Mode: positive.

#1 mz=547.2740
84.039 16
86.092 21
101.068 38
173.126 100
201.123 18 C9H17N2O3+
213.087 20 C9H13N2O4+
230.114 19 C9H16N3O4+
241.080 25 C8H11N5O4+•
258.107 17 C10H16N3O5+
329.147 28 C15H23NO7+•
What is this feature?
Ion C22H39N6O10+, likely [M+H]+ of C22H38N6O10; structure open. Likely class: Carboxylic acids and derivatives. RT 92 s.

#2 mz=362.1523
221.070 4
247.087 3 C13H12FN2O2+
261.103 100 C14H14FN2O2+
262.106 13
316.148 6
318.162 65
319.165 9
344.144 4
362.152 7 precursor
What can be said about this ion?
[M+H]+ of Levofloxacin (C18H20FN3O4); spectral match. C1CN(c2c(F)cc3c(=O)c(C(=O)O)cn4c3c2OCC4C)CCN1C. RT 207 s.

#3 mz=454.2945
71.080 5
85.097 7
99.076 3
123.041 5
155.010 3
239.239 4
282.281 17
313.274 100 C19H37O3+
314.277 12
315.278 4
Which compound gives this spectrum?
Lipid: LPE 16:0 (C21H44NO7P, [M+H]+). RT 463 s.

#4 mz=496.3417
86.092 8
104.103 30
124.997 10
184.072 100 C9H12O4+•
185.076 6
313.274 5 C19H37O3+
496.341 10 precursor
Best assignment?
Ion formula C24H51NO7P+; adduct and structure open. Likely class: Glycerophospholipids. Another ion of the same compound would help confirm this. RT 464 s.

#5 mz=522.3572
86.092 9
104.103 34
124.997 7
184.072 100 C5H15NO4P+
185.074 7
339.288 5 C21H39O3+
504.344 4
522.355 11 precursor
Annotation?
Ion formula C26H53NO7P+; adduct and structure open. RT 477 s.

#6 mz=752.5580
95.082 7
119.085 7 C9H11+
123.040 9
146.977 12
181.079 9
184.071 100
193.081 11
279.266 8 C17H36NaO+
389.306 13 C28H39N+•
551.512 8
Which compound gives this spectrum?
Ion formula C41H80NNaO7P+; adduct and structure open. Likely class: Glycerophospholipids. Another ion of the same compound would help confirm this. RT 583 s.

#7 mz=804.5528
123.040 4
137.055 4
146.979 17
181.082 5
184.072 100 C5H15NO4P+
185.076 9
443.224 4
621.491 12 C44H63NO+•
622.492 5
745.476 5
Annotation?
Lipid PC 38:7 (C46H78NO8P, [M+H]+); chains and positions are not fixed. RT 639 s.

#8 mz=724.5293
109.098 15
123.038 14
133.097 16
184.072 22
203.176 17
266.284 28 C18H36N+
279.269 22 C19H35O+
361.273 100 C23H37O3+
362.277 24
364.263 30 C25H34NO+
Which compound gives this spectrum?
Ion formula C41H75NO7P+; adduct and structure open. Likely class: Glycerophospholipids. RT 657 s.

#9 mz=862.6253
252.268 9 C17H34N+
264.269 100 C18H34N+
265.272 19
282.280 17
283.284 3
502.501 6
520.511 20
521.514 9
What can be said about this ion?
C46H87NO13, seen as [M+H]+: Hex2Cer 18:1;O2/16:0. Double-bond positions are not determined. RT 686 s.

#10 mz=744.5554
123.039 14
137.056 5
164.006 7
184.072 100 C9H12O4+•
185.074 6
255.119 6
601.519 9 C39H69O4+
603.534 27 C39H71O4+
604.537 11
605.547 11
Best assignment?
Ion formula C41H79NO8P+; adduct and structure open. Likely class: Glycerophospholipids. RT 698 s.

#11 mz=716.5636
123.039 13
184.072 100 C5H15NO4P+
197.076 11
251.122 7
252.269 8 C17H34N+
255.120 9
264.269 29
329.160 8
518.494 8
713.562 6
What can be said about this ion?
ether phosphatidylcholine; PC O-32:2; C40H78NO7P; [M+H]+. RT 701 s.

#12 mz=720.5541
123.040 12
137.056 9
184.072 100 C5H15NO4P+
185.075 7
197.077 4
279.268 8 C19H35O+
329.159 5
361.274 22 C23H37O3+
362.281 4 C19H41NO3P+
364.262 4 C25H34NO+
Which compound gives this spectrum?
phosphatidylcholine; PC 31:0; C39H78NO8P; [M+H]+. RT 703 s.

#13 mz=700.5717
252.269 11 C17H34N+
264.269 100 C18H34N+
265.272 19
266.282 4
282.279 14 C18H36NO+
337.275 13 C24H35N+•
338.281 5
339.292 12 C24H37N+•
364.263 5 C25H34NO+
520.509 5 C34H66NO2+
What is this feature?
Head-group and chain ions give hexosylceramide: HexCer 18:1;O2/16:0, C40H77NO8, [M+H]+. RT 713 s.

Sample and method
Organism: Homo sapiens
Acquired on: maXis
Preparation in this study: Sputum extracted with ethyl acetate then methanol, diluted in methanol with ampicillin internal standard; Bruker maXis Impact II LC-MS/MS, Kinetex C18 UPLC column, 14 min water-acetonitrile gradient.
This injection: extract: ethyl acetate and methanol; method: Bruker maXis Impact II, C18 reversed-phase LC-MS/MS; clinical group: cystic fibrosis; material: sputum
Data set: Longitudinal CF Sputum Samples
Tags: Cystic Fibrosis
